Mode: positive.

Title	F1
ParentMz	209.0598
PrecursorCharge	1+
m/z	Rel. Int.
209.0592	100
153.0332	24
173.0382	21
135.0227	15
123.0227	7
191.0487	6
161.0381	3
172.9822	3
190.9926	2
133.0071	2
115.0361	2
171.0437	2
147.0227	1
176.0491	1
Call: Precursor ion composition C14H9O2+; no structure assigned. Retention time: 0.8 min.
Assigned peaks: 171.0437: C11H7O2+ loss of C3H2; 209.0592: C14H9O2+ precursor

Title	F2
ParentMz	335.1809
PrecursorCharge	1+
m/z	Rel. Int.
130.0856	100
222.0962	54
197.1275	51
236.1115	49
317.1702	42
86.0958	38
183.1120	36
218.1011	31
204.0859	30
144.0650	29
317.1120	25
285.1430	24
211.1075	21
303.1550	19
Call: C14H27N2O7+; most likely C14H26N2O7 as [M+H]+. No structure assigned. Retention time: 1.8 min.
Assigned peaks: 86.0958: C5H12N+; 130.0856: C6H12NO2+; 144.0650: C6H10NO3+; 183.1120: C9H15N2O2+; 197.1275: C10H17N2O2+; 204.0859: C8H14NO5+; 218.1011: C9H16NO5+; 222.0962: C8H16NO6+; 236.1115: C9H18NO6+ loss of C5H9NO; 285.1430: C13H21N2O5+ loss of CH6O2; 317.1702: C14H25N2O6+ loss of H2O

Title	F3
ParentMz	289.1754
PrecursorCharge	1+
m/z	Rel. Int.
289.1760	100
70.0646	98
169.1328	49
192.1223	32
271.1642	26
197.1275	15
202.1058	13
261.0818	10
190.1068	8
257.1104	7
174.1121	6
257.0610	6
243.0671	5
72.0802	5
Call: C13H25N2O5+; most likely C13H24N2O5 as [M+H]+. No structure assigned. Retention time: 1.1 min.
Assigned peaks: 70.0646: C4H8N+; 72.0802: C4H10N+; 169.1328: C9H17N2O+; 174.1121: C8H16NO3+; 190.1068: C8H16NO4+ loss of C5H9NO; 192.1223: C8H18NO4+ loss of C5H7NO; 197.1275: C10H17N2O2+ loss of C3H8O3; 202.1058: C9H16NO4+ loss of C4H9NO; 271.1642: C13H23N2O4+ loss of H2O; 289.1760: C13H25N2O5+ precursor
Candidates for C13H24N2O5 [M+H]+, with the chance of each: CC(C)C(NC(=O)C1CCCN1)C(=O)OCC(O)CO (in silico): 0.22; none of these: 0.78

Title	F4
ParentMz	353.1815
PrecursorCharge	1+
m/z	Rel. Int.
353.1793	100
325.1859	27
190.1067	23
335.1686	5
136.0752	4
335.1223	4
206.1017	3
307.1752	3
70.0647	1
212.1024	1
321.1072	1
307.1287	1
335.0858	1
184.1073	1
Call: Tentative composition C16H25N4O5+. Retention time: 2.2 min.
Assigned peaks: 70.0647: C4H8N+; 136.0752: C8H10NO+; 190.1067: C8H16NO4+; 206.1017: C8H16NO5+; 212.1024: C9H14N3O3+; 307.1752: C15H23N4O3+ loss of CH2O2; 325.1859: C15H25N4O4+ loss of CO; 353.1793: C16H25N4O5+ precursor

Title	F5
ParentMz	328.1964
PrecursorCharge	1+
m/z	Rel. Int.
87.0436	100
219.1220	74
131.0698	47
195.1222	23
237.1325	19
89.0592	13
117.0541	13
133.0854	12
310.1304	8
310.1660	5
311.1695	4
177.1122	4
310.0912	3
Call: C13H30NO8+; most likely C13H26O8 as [M+NH4]+. No structure assigned. Retention time: 2.5 min.
Assigned peaks: 87.0436: C4H7O2+; 89.0592: C4H9O2+; 117.0541: C5H9O3+; 131.0698: C6H11O3+; 133.0854: C6H13O3+; 195.1222: C8H19O5+; 219.1220: C10H19O5+; 237.1325: C10H21O6+ loss of C3H9NO2; 311.1695: C13H27O8+ loss of NH3

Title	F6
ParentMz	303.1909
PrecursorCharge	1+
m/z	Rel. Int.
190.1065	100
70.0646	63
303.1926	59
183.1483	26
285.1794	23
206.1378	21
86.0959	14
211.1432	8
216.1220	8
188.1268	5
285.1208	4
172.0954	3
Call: Unassigned. Retention time: 2.2 min.

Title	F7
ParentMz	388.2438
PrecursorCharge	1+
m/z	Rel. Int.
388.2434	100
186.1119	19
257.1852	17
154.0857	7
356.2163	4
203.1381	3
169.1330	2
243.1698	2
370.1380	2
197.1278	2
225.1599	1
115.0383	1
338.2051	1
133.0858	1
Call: The ion is C18H34N3O6+. Retention time: 2.4 min.
Assigned peaks: 115.0383: C5H7O3+; 133.0858: C6H13O3+; 154.0857: C8H12NO2+; 169.1330: C9H17N2O+; 186.1119: C9H16NO3+; 197.1278: C10H17N2O2+; 203.1381: C9H19N2O3+; 243.1698: C12H23N2O3+; 257.1852: C13H25N2O3+; 338.2051: C17H28N3O4+ loss of CH6O2; 356.2163: C17H30N3O5+ loss of CH4O; 388.2434: C18H34N3O6+ precursor

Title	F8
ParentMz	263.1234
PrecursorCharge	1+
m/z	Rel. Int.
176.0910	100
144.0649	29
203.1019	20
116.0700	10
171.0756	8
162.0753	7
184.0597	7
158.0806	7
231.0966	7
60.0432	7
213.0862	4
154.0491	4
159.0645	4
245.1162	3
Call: C10H19N2O6+; most likely C10H18N2O6 as [M+H]+. No structure assigned. Retention time: 1.2 min.
Assigned peaks: 60.0432: C2H6NO+; 116.0700: C5H10NO2+; 144.0649: C6H10NO3+; 158.0806: C7H12NO3+; 162.0753: C6H12NO4+; 171.0756: C7H11N2O3+ loss of C3H8O3; 176.0910: C7H14NO4+ loss of C3H5NO2; 184.0597: C8H10NO4+ loss of C2H9NO2; 203.1019: C8H15N2O4+ loss of C2H4O2; 213.0862: C9H13N2O4+ loss of CH6O2; 231.0966: C9H15N2O5+ loss of CH4O
Candidates for C10H18N2O6 [M+H]+, with the chance of each: COC(=O)CCC(NC(=O)C(N)CO)C(=O)OC (in silico): 0.16; none of these: 0.84

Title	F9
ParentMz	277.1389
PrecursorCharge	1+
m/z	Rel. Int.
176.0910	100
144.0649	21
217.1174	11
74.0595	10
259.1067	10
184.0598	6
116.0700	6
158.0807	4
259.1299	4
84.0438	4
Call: C11H21N2O6+; most likely C11H20N2O6 as [M+H]+. No structure assigned. Retention time: 1.6 min.
Assigned peaks: 74.0595: C3H8NO+; 116.0700: C5H10NO2+; 144.0649: C6H10NO3+; 176.0910: C7H14NO4+; 184.0598: C8H10NO4+ loss of C3H11NO2; 217.1174: C9H17N2O4+ loss of C2H4O2
Candidates for C11H20N2O6 [M+H]+, with the chance of each: COC(=O)CCC(NC(=O)C(N)C(C)O)C(=O)OC (in silico): 0.13; none of these: 0.87

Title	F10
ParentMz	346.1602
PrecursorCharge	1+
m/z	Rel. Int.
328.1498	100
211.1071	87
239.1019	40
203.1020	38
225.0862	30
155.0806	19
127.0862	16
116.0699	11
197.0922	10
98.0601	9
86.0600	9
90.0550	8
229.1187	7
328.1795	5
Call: Formula only (level 4): C14H23N3O7, [M+H]+. Retention time: 1.3 min.
Assigned peaks: 86.0600: C4H8NO+; 90.0550: C3H8NO2+; 98.0601: C5H8NO+; 116.0699: C5H10NO2+; 127.0862: C6H11N2O+; 155.0806: C7H11N2O2+; 203.1020: C8H15N2O4+; 211.1071: C10H15N2O3+; 225.0862: C10H13N2O4+; 239.1019: C11H15N2O4+; 328.1498: C14H22N3O6+ loss of H2O

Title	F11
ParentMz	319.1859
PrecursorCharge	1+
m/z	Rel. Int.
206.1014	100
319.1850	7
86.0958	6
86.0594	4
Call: C14H27N2O6+; most likely C14H26N2O6 as [M+H]+. No structure assigned. Retention time: 1.6 min.
Assigned peaks: 86.0958: C5H12N+; 206.1014: C8H16NO5+; 319.1850: C14H27N2O6+ precursor

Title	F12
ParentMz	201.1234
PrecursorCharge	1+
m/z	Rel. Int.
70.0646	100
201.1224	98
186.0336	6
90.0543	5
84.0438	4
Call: The ion is C9H17N2O3+. Retention time: 0.9 min.
Assigned peaks: 70.0646: C4H8N+; 90.0543: C3H8NO2+; 201.1224: C9H17N2O3+ precursor

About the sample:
Source given for the study: environmental samples
Instrument: LTQ Orbitrap Elite
Run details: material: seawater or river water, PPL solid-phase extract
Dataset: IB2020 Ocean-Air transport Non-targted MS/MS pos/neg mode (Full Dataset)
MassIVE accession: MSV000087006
